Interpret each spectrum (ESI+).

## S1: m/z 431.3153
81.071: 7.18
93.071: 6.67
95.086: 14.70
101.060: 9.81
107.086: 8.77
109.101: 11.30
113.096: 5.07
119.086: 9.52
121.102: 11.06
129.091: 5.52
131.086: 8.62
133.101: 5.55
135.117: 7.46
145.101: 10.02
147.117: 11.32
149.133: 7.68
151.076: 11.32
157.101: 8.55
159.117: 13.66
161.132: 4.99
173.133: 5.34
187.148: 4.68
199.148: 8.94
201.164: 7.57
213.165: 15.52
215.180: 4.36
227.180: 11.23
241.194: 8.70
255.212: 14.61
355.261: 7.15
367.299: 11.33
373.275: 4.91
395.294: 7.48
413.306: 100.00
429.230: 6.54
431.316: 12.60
Composition C27H43O4+; not identified further. Class: Steroids and steroid derivatives. Estimated probability 1.00. Retention time: 334 s.
Fragment ions: 431.316: C27H43O4+ precursor; 413.306: C27H41O3+ (H2O lost); 395.294: C27H39O2+ (2 H2O lost); 373.275: C24H37O3+ (C3H6O lost); 367.299: C26H39O+ (CH2O2 + H2O lost); 255.212: C19H27+; 227.180: C17H23+; 215.180: C16H23+; 213.165: C16H21+; 201.164: C15H21+; 199.148: C15H19+; 187.148: C14H19+; 173.133: C13H17+; 161.132: C12H17+; 159.117: C12H15+; 157.101: C12H13+; 151.076: C9H11O2+; 149.133: C11H17+; 147.117: C11H15+; 145.101: C11H13+; 135.117: C10H15+; 133.101: C10H13+; 131.086: C10H11+; 129.091: C7H13O2+; 119.086: C9H11+; 113.096: C7H13O+; 109.101: C8H13+; 107.086: C8H11+; 101.060: C5H9O2+; 95.086: C7H11+; 93.071: C7H9+; 81.071: C6H9+

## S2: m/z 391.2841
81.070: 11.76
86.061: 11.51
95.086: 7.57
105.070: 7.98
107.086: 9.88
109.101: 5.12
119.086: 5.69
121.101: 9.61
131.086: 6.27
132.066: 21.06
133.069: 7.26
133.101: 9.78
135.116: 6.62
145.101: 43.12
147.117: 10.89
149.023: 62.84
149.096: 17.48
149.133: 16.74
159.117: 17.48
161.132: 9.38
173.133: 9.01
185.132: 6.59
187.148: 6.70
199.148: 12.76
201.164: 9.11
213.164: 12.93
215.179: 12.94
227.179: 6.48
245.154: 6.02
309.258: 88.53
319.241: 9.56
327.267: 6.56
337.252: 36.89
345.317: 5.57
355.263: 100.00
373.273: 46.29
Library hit: 12-Ketolithocholic acid; C24H38O4; [M+H]+; CC(CCC(=O)O)C1CCC2C3CCC4CC(O)CCC4(C)C3CC(=O)C12C. Retention time: 339 s.
Fragment ions: 373.273: C24H37O3+ (H2O lost); 355.263: C24H35O2+ (2 H2O lost); 337.252: C24H33O+ (3 H2O lost); 319.241: C24H31+ (H8O4 lost); 309.258: C23H33+ (CH6O4 lost); 245.154: C16H21O2+; 227.179: C17H23+; 215.179: C16H23+; 213.164: C16H21+; 201.164: C15H21+; 199.148: C15H19+; 173.133: C13H17+; 161.132: C12H17+; 159.117: C12H15+; 149.133: C11H17+; 149.023: C8H5O3+; 147.117: C11H15+; 145.101: C11H13+; 133.101: C10H13+; 119.086: C9H11+; 109.101: C8H13+; 107.086: C8H11+; 105.070: C8H9+; 95.086: C7H11+; 81.070: C6H9+

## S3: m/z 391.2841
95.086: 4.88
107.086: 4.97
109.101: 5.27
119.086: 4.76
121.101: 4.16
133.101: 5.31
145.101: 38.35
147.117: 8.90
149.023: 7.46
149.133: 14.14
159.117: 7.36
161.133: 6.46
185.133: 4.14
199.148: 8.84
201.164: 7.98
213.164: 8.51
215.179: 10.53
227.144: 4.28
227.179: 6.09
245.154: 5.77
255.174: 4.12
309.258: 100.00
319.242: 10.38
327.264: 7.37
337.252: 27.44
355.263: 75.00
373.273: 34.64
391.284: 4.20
C24H38O4, seen as [M+H]+. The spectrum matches 12-Ketolithocholic acid, CC(CCC(=O)O)C1CCC2C3CCC4CC(O)CCC4(C)C3CC(=O)C12C (MSI level 2). Retention time: 334 s.
Fragment ions: 391.284: C24H39O4+ precursor; 373.273: C24H37O3+ (H2O lost); 355.263: C24H35O2+ (2 H2O lost); 337.252: C24H33O+ (3 H2O lost); 319.242: C24H31+ (H8O4 lost); 309.258: C23H33+ (CH6O4 lost); 245.154: C16H21O2+; 227.179: C17H23+; 215.179: C16H23+; 213.164: C16H21+; 201.164: C15H21+; 199.148: C15H19+; 185.133: C14H17+; 161.133: C12H17+; 159.117: C12H15+; 149.133: C11H17+; 147.117: C11H15+; 145.101: C11H13+; 133.101: C10H13+; 119.086: C9H11+; 109.101: C8H13+; 107.086: C8H11+; 95.086: C7H11+

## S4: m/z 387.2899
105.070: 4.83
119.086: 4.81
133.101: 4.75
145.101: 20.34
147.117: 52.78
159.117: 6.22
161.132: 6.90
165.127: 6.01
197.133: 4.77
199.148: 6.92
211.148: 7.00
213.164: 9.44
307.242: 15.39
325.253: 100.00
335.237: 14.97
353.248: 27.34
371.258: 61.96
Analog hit: a known compound | COC(=O)CCC(C)C1CCC2C3C(O)CC4CC(O)CCC4(C)C3CC(=O)C12C | [M+H]+ | delta -34.0055 | -H2O2. Formula C25H38O3, [M+H]+. The scaffold is a hypothesis. Retention time: 333 s.
Fragment ions: 371.258: C24H35O3+ (CH4 lost); 353.248: C24H33O2+ (CH6O lost); 335.237: C24H31O+ (CH8O2 lost); 325.253: C23H33O+ (C2H6O2 lost); 307.242: C23H31+ (C2H8O3 lost); 213.164: C16H21+; 211.148: C16H19+; 199.148: C15H19+; 197.133: C15H17+; 161.132: C12H17+; 159.117: C12H15+; 147.117: C11H15+; 145.101: C11H13+; 133.101: C10H13+; 119.086: C9H11+; 105.070: C8H9+

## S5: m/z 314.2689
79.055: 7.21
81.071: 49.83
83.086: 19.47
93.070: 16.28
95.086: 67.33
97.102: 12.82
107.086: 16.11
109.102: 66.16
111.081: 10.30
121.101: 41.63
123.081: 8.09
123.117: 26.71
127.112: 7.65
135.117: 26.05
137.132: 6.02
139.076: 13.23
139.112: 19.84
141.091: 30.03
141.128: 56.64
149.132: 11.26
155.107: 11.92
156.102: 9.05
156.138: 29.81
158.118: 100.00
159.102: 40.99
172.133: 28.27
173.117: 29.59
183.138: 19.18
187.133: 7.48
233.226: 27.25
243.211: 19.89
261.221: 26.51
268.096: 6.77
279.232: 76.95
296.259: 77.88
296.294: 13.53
Composition C18H36NO3+; not identified further. Estimated probability 0.99. Retention time: 332 s.
Fragment ions: 296.259: C18H34NO2+ (H2O lost); 279.232: C18H31O2+ (H2O + NH3 lost); 261.221: C18H29O+ (2 H2O + NH3 lost); 243.211: C18H27+ (H9NO3 lost); 233.226: C17H29+ (CH7NO3 lost); 187.133: C10H19O3+; 183.138: C11H19O2+; 173.117: C9H17O3+; 172.133: C9H18NO2+; 159.102: C8H15O3+; 158.118: C8H16NO2+; 156.138: C9H18NO+; 156.102: C8H14NO2+; 155.107: C9H15O2+; 149.132: C11H17+; 141.128: C9H17O+; 141.091: C8H13O2+; 139.112: C9H15O+; 139.076: C8H11O2+; 137.132: C10H17+; 135.117: C10H15+; 127.112: C8H15O+; 123.117: C9H15+; 123.081: C8H11O+; 111.081: C7H11O+; 109.102: C8H13+; 107.086: C8H11+; 97.102: C7H13+; 95.086: C7H11+; 93.070: C7H9+; 83.086: C6H11+; 81.071: C6H9+; 79.055: C6H7+

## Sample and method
Species: Mus musculus
Mass spectrometer: Q Exactive
Sample metadata: extract: methanol-water (4:1); treatment: iron-deficient diet; time: day 47; method: C18 reverse phase, ESI positive, Q Exactive, microflow; health: healthy; material: feces
Dataset: 09182020 Mouse diet study microflow
Repository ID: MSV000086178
